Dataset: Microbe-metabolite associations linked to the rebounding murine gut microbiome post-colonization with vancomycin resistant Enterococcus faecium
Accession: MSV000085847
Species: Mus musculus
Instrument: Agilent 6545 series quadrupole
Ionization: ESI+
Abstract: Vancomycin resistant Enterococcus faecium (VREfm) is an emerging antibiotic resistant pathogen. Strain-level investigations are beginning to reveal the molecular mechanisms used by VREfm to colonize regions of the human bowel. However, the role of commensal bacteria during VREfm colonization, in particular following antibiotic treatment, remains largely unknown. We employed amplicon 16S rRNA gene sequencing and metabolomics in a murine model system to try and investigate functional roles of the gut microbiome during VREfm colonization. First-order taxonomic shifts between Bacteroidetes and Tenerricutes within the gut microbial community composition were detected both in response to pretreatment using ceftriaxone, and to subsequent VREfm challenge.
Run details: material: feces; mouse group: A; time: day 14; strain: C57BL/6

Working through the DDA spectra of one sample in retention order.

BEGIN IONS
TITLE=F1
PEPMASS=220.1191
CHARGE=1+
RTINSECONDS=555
124.075 92 C7H10NO+ loss of C2H8O4
96.080 104 C6H10N+ loss of C3H8O5
95.048 112 C6H7O+ loss of C3H11NO4
85.066 92
81.068 144
72.045 137 C3H6NO+ loss of C6H12O4
70.028 999 C3H4NO+ loss of C6H14O4
67.054 374 C5H7+ loss of C4H11NO5
65.037 149
59.049 100 C3H7O+ loss of C6H11NO4
57.070 396 C4H9+ loss of C5H9NO5
56.012 226 C2H2NO+ loss of C7H16O4
55.054 193 C4H7+ loss of C5H11NO5
55.017 273
45.032 102 C2H5O+ loss of C7H13NO4
43.018 635 C2H3O+ loss of C7H15NO4
42.033 290 C2H4N+ loss of C7H14O5
41.039 401 C3H5+ loss of C6H13NO5
END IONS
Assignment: Tentative: pantothenic acid (C9H17NO5, [M+H]+), CC(C)(CO)C(O)C(=O)NCCC(=O)O, or a close isomer. Class: Organic oxygen compounds / Organooxygen compounds.

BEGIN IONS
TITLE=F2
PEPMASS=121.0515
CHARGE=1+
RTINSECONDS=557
121.051 58 C5H5N4+ (precursor)
94.040 280 C4H4N3+ loss of HCN
67.029 999 C3H3N2+ loss of C2H2N2
52.018 165 C3H2N+ loss of C2H3N3
40.018 355 C2H2N+ loss of C3H3N3
END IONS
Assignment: C5H4N4, seen as [M+H]+. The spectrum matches Purine, c1ncc2nc[nH]c2n1 (MSI level 2). No standard was run, so an isomer is possible. (Organoheterocyclic compounds / Imidazopyrimidines)

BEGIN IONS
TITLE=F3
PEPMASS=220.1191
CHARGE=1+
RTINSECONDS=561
220.118 853 C9H18NO5+ (precursor)
202.107 463 C9H16NO4+ loss of H2O
184.097 300 C9H14NO3+ loss of 2 H2O
174.112 60 C8H16NO3+ loss of CH2O2
142.086 54 C7H12NO2+ loss of C2H6O3
116.034 183 C4H6NO3+ (piece *C(=O)NCCC(=O)O)
98.024 75 C4H4NO2+ loss of C5H14O3
90.055 999 C3H8NO2+ loss of C6H10O3
85.065 51 C5H9O+ loss of C4H9NO4
72.044 63 C3H6NO+ loss of C6H12O4
END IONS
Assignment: pantothenic acid, C9H17NO5, [M+H]+, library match (level 2). SMILES CC(C)(CO)C(O)C(=O)NCCC(=O)O. Compound class: Organic oxygen compounds / Organooxygen compounds.

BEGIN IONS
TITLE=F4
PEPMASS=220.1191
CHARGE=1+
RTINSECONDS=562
202.108 145 C9H16NO4+ loss of H2O
184.097 116 C9H14NO3+ loss of 2 H2O
142.086 183 C7H12NO2+ loss of C2H6O3
124.076 294 C7H10NO+ loss of C2H8O4
116.034 125 C4H6NO3+ (piece *C(=O)NCCC(=O)O)
103.075 110 C5H11O2+ (piece *C(O)C(C)(C)CO)
98.024 326 C4H4NO2+ loss of C5H14O3
95.049 100 C6H7O+ loss of C3H11NO4
90.055 999 C3H8NO2+ loss of C6H10O3
87.081 55 C5H11O+ loss of C4H7NO4
85.065 195 C5H9O+ loss of C4H9NO4
73.028 80 C3H5O2+ loss of C6H13NO3
72.044 380 C3H6NO+ loss of C6H12O4
70.028 76 C3H4NO+ loss of C6H14O4
69.070 81 C5H9+ loss of C4H9NO5
59.049 97 C3H7O+ loss of C6H11NO4
57.069 98 C4H9+ loss of C5H9NO5
43.017 182
END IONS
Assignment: [M+H]+ of pantothenic acid (C9H17NO5); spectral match. CC(C)(CO)C(O)C(=O)NCCC(=O)O. Belongs to Organic oxygen compounds > Organooxygen compounds.

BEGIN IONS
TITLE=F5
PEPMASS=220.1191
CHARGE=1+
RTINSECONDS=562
98.023 86 C4H4NO2+ loss of C5H14O3
95.049 115 C6H7O+ loss of C3H11NO4
81.057 86
73.028 89
72.044 121 C3H6NO+ loss of C6H12O4
70.029 999 C3H4NO+ loss of C6H14O4
67.054 905 C5H7+ loss of C4H11NO5
65.039 152 C5H5+ loss of C4H13NO5
59.049 314 C3H7O+ loss of C6H11NO4
57.070 498 C4H9+ loss of C5H9NO5
56.013 330 C2H2NO+ loss of C7H16O4
55.054 244 C4H7+ loss of C5H11NO5
55.018 256 C3H3O+ loss of C6H15NO4
45.033 330 C2H5O+ loss of C7H13NO4
44.049 102
43.018 954 C2H3O+ loss of C7H15NO4
42.033 341 C2H4N+ loss of C7H14O5
41.038 646 C3H5+ loss of C6H13NO5
END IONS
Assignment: Neutral formula C9H17NO5 ([M+H]+); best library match pantothenic acid, SMILES CC(C)(CO)C(O)C(=O)NCCC(=O)O.

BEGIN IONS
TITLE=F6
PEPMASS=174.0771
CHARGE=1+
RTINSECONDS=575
174.076 214 C7H12NO4+ (precursor)
156.066 221 C7H10NO3+ loss of H2O
114.055 999 C5H8NO2+ loss of C2H4O2
97.029 83 C5H5O2+ loss of C2H7NO2
60.045 110 C2H6NO+ loss of C5H6O3
END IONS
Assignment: Ion formula C7H12NO4+; adduct and structure open.
Chance of each structure for C7H13NO5 [M+H-H2O]+: N-[(2S,3S,4R)-1,2,4-trihydroxy-5-oxopentan-3-yl]acetamide, CC(=O)NC(C(O)C=O)C(O)CO, p=0.24 | something else, p=0.76

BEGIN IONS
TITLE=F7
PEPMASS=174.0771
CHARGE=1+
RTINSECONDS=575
114.055 999 C5H8NO2+ loss of C2H4O2
97.029 71 C5H5O2+ loss of C2H7NO2
96.044 107 C5H6NO+ loss of C2H6O3
86.060 100 C4H8NO+ loss of C3H4O3
72.044 64 C3H6NO+ loss of C4H6O3
69.034 48 C4H5O+ loss of C3H7NO3
60.044 76 C2H6NO+ loss of C5H6O3
55.018 76 C3H3O+ loss of C4H9NO3
43.018 86 C2H3O+ loss of C5H9NO3
END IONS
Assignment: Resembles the [M+H]+ spectrum of Methyl aminolevulinate (COC(=O)CCC(=O)CN, m/z 146.0812); the precursor differs by +CO. Ion C7H12NO4+, neutral C7H11NO4. The scaffold is a hypothesis.

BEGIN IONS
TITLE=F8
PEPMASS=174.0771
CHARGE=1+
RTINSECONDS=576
114.054 77 C5H8NO2+ loss of C2H4O2
97.029 102
85.052 137
85.028 159 C4H5O2+ loss of C3H7NO2
84.045 129 C4H6NO+ loss of C3H6O3
72.044 91 C3H6NO+ loss of C4H6O3
69.058 127
69.033 128 C4H5O+ loss of C3H7NO3
68.050 144 C4H6N+ loss of C3H6O4
60.045 183 C2H6NO+ loss of C5H6O3
57.034 117 C3H5O+ loss of C4H7NO3
56.050 474 C3H6N+ loss of C4H6O4
55.018 365 C3H3O+ loss of C4H9NO3
53.038 168 C4H5+ loss of C3H7NO4
44.049 170 C2H6N+ loss of C5H6O4
43.018 999 C2H3O+ loss of C5H9NO3
42.033 154 C2H4N+ loss of C5H8O4
41.038 251 C3H5+ loss of C4H7NO4
END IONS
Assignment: Ion formula C7H12NO4+; adduct and structure open.

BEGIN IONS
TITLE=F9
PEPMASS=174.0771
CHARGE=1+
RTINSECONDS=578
114.055 999 C5H8NO2+ loss of C2H4O2
97.028 96 C5H5O2+ loss of C2H7NO2
96.044 125 C5H6NO+ loss of C2H6O3
86.061 81 C4H8NO+ loss of C3H4O3
85.028 46
72.044 123 C3H6NO+ loss of C4H6O3
69.033 53 C4H5O+ loss of C3H7NO3
60.044 92 C2H6NO+ loss of C5H6O3
56.050 49 C3H6N+ loss of C4H6O4
55.018 90 C3H3O+ loss of C4H9NO3
44.049 101 C2H6N+ loss of C5H6O4
43.017 75 C2H3O+ loss of C5H9NO3
END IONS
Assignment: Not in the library, but it fragments like Methyl aminolevulinate (COC(=O)CCC(=O)CN) offset by +27.9949 = +CO. Formula C7H11NO4, [M+H]+. Treat the relationship as a lead only.

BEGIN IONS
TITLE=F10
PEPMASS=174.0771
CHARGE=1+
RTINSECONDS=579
97.050 68
96.044 89 C5H6NO+ loss of C2H6O3
85.052 145
85.028 215 C4H5O2+ loss of C3H7NO2
72.045 190 C3H6NO+ loss of C4H6O3
69.057 102
69.033 132 C4H5O+ loss of C3H7NO3
68.050 115 C4H6N+ loss of C3H6O4
60.045 81 C2H6NO+ loss of C5H6O3
58.065 68 C3H8N+ loss of C4H4O4
56.049 466 C3H6N+ loss of C4H6O4
55.018 359 C3H3O+ loss of C4H9NO3
54.033 80 C3H4N+ loss of C4H8O4
53.038 162 C4H5+ loss of C3H7NO4
44.049 505 C2H6N+ loss of C5H6O4
43.018 999 C2H3O+ loss of C5H9NO3
42.033 194 C2H4N+ loss of C5H8O4
41.039 177 C3H5+ loss of C4H7NO4
END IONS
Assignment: Ion formula C7H12NO4+; adduct and structure open.

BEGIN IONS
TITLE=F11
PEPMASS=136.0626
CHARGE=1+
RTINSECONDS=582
119.035 485 C5H3N4+ loss of NH3
94.041 48
92.024 862 C4H2N3+ loss of CH4N2
77.013 79 C4HN2+ loss of CH5N3
67.029 306 C3H3N2+ loss of C2H3N3
65.013 999 C3HN2+ loss of C2H5N3
55.029 394 C2H3N2+ loss of C3H3N3
43.029 65
40.018 178 C2H2N+ loss of C3H4N4
END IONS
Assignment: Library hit: Adenine; C5H5N5; [M+H]+; Nc1ncnc2[nH]cnc12. Stereochemistry is not determined.

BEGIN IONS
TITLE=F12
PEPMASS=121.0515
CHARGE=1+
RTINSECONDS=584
121.051 999 C5H5N4+ (precursor)
94.040 481 C4H4N3+ loss of HCN
67.029 125 C3H3N2+ loss of C2H2N2
52.018 42 C3H2N+ loss of C2H3N3
END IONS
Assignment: Level 2: Purine | C5H4N4 | [M+H]+ | c1ncc2nc[nH]c2n1 Stereochemistry is not determined. Class: Organoheterocyclic compounds / Imidazopyrimidines.

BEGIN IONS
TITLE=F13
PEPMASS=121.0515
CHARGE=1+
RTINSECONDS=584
121.051 57 C5H5N4+ (precursor)
94.040 289 C4H4N3+ loss of HCN
67.029 999 C3H3N2+ loss of C2H2N2
52.018 200 C3H2N+ loss of C2H3N3
40.018 355 C2H2N+ loss of C3H3N3
END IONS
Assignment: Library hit: Purine; C5H4N4; [M+H]+; c1ncc2nc[nH]c2n1. A positional isomer or stereoisomer could give the same spectrum. (Imidazopyrimidines)

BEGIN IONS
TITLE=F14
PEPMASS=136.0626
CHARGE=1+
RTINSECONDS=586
119.035 405 C5H3N4+ loss of NH3
109.050 58 C4H5N4+ loss of HCN
94.040 42 C4H4N3+ loss of CH2N2
92.024 846 C4H2N3+ loss of CH4N2
82.040 69 C3H4N3+ loss of C2H2N2
77.014 97 C4HN2+ loss of CH5N3
67.029 357 C3H3N2+ loss of C2H3N3
65.013 999 C3HN2+ loss of C2H5N3
55.029 371 C2H3N2+ loss of C3H3N3
53.013 81 C2HN2+ loss of C3H5N3
43.029 50
40.018 151 C2H2N+ loss of C3H4N4
END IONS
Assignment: Neutral formula C5H5N5 ([M+H]+); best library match Adenine, SMILES Nc1ncnc2[nH]cnc12. No standard was run, so an isomer is possible.

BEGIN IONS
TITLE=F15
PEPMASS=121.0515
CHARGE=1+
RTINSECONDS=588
121.051 45 C5H5N4+ (precursor)
94.040 252 C4H4N3+ loss of HCN
67.029 999 C3H3N2+ loss of C2H2N2
52.018 173 C3H2N+ loss of C2H3N3
40.018 380 C2H2N+ loss of C3H3N3
END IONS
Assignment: C5H4N4, seen as [M+H]+. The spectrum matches Purine, c1ncc2nc[nH]c2n1 (MSI level 2). Regioisomers cannot be ruled out by MS2.

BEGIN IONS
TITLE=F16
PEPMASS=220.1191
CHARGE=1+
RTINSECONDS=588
220.118 886 C9H18NO5+ (precursor)
202.107 574 C9H16NO4+ loss of H2O
184.097 347 C9H14NO3+ loss of 2 H2O
174.112 50 C8H16NO3+ loss of CH2O2
142.087 40 C7H12NO2+ loss of C2H6O3
116.034 167 C4H6NO3+ (piece *C(=O)NCCC(=O)O)
103.075 76 C5H11O2+ (piece *C(O)C(C)(C)CO)
98.023 57 C4H4NO2+ loss of C5H14O3
90.055 999 C3H8NO2+ loss of C6H10O3
85.065 47 C5H9O+ loss of C4H9NO4
72.044 86 C3H6NO+ loss of C6H12O4
END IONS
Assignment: Putatively pantothenic acid (C9H17NO5, [M+H]+): CC(C)(CO)C(O)C(=O)NCCC(=O)O Isomers are not excluded.

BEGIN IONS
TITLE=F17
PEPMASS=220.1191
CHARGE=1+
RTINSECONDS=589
202.108 111 C9H16NO4+ loss of H2O
184.097 100 C9H14NO3+ loss of 2 H2O
142.086 108 C7H12NO2+ loss of C2H6O3
124.076 266 C7H10NO+ loss of C2H8O4
116.034 105 C4H6NO3+ (piece *C(=O)NCCC(=O)O)
113.059 63 C6H9O2+ loss of C3H9NO3
103.075 107 C5H11O2+ (piece *C(O)C(C)(C)CO)
98.024 329 C4H4NO2+ loss of C5H14O3
95.049 92 C6H7O+ loss of C3H11NO4
90.055 999 C3H8NO2+ loss of C6H10O3
85.065 261 C5H9O+ loss of C4H9NO4
72.045 398 C3H6NO+ loss of C6H12O4
70.029 88 C3H4NO+ loss of C6H14O4
69.070 78 C5H9+ loss of C4H9NO5
67.054 78 C5H7+ loss of C4H11NO5
59.049 114 C3H7O+ loss of C6H11NO4
57.070 176 C4H9+ loss of C5H9NO5
43.018 248 C2H3O+ loss of C7H15NO4
END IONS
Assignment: pantothenic acid, C9H17NO5, [M+H]+, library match (level 2). SMILES CC(C)(CO)C(O)C(=O)NCCC(=O)O Isomers are not excluded. Belongs to Organic oxygen compounds / Organooxygen compounds.

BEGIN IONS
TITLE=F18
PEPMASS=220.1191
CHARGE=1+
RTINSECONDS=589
124.075 97 C7H10NO+ loss of C2H8O4
98.024 184 C4H4NO2+ loss of C5H14O3
96.080 90 C6H10N+ loss of C3H8O5
95.049 184 C6H7O+ loss of C3H11NO4
73.028 114
72.044 169 C3H6NO+ loss of C6H12O4
70.029 999 C3H4NO+ loss of C6H14O4
69.070 113
67.054 617 C5H7+ loss of C4H11NO5
59.049 239 C3H7O+ loss of C6H11NO4
57.069 347 C4H9+ loss of C5H9NO5
56.013 513 C2H2NO+ loss of C7H16O4
55.054 301 C4H7+ loss of C5H11NO5
55.018 241 C3H3O+ loss of C6H15NO4
45.033 249 C2H5O+ loss of C7H13NO4
43.017 736 C2H3O+ loss of C7H15NO4
42.034 313 C2H4N+ loss of C7H14O5
41.038 724 C3H5+ loss of C6H13NO5
END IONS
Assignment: [M+H]+, C9H17NO5, CC(C)(CO)C(O)C(=O)NCCC(=O)O, pantothenic acid [level 2]. Class: Organic oxygen compounds > Organooxygen compounds.

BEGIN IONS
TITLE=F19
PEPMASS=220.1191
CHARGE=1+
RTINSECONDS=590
220.118 913 C9H18NO5+ (precursor)
202.107 582 C9H16NO4+ loss of H2O
184.097 293 C9H14NO3+ loss of 2 H2O
124.075 45 C7H10NO+ loss of C2H8O4
116.034 154 C4H6NO3+ (piece *C(=O)NCCC(=O)O)
103.075 65 C5H11O2+ (piece *C(O)C(C)(C)CO)
98.023 53 C4H4NO2+ loss of C5H14O3
90.055 999 C3H8NO2+ loss of C6H10O3
85.064 44 C5H9O+ loss of C4H9NO4
72.044 97 C3H6NO+ loss of C6H12O4
END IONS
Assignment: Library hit: pantothenic acid; C9H17NO5; [M+H]+; CC(C)(CO)C(O)C(=O)NCCC(=O)O.

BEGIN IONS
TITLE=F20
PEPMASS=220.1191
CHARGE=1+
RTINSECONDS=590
202.108 93 C9H16NO4+ loss of H2O
184.097 102 C9H14NO3+ loss of 2 H2O
142.086 90 C7H12NO2+ loss of C2H6O3
124.075 282 C7H10NO+ loss of C2H8O4
116.034 85 C4H6NO3+ (piece *C(=O)NCCC(=O)O)
113.060 63 C6H9O2+ loss of C3H9NO3
103.075 108 C5H11O2+ (piece *C(O)C(C)(C)CO)
98.023 339 C4H4NO2+ loss of C5H14O3
95.050 111 C6H7O+ loss of C3H11NO4
90.055 999 C3H8NO2+ loss of C6H10O3
85.065 254 C5H9O+ loss of C4H9NO4
73.028 69 C3H5O2+ loss of C6H13NO3
72.044 355 C3H6NO+ loss of C6H12O4
70.028 77 C3H4NO+ loss of C6H14O4
69.069 126 C5H9+ loss of C4H9NO5
59.049 97 C3H7O+ loss of C6H11NO4
57.070 101 C4H9+ loss of C5H9NO5
43.017 252 C2H3O+ loss of C7H15NO4
END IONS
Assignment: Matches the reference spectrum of pantothenic acid. Formula C9H17NO5, ion [M+H]+, structure CC(C)(CO)C(O)C(=O)NCCC(=O)O. Isomers are not excluded. Belongs to Organic oxygen compounds / Organooxygen compounds.
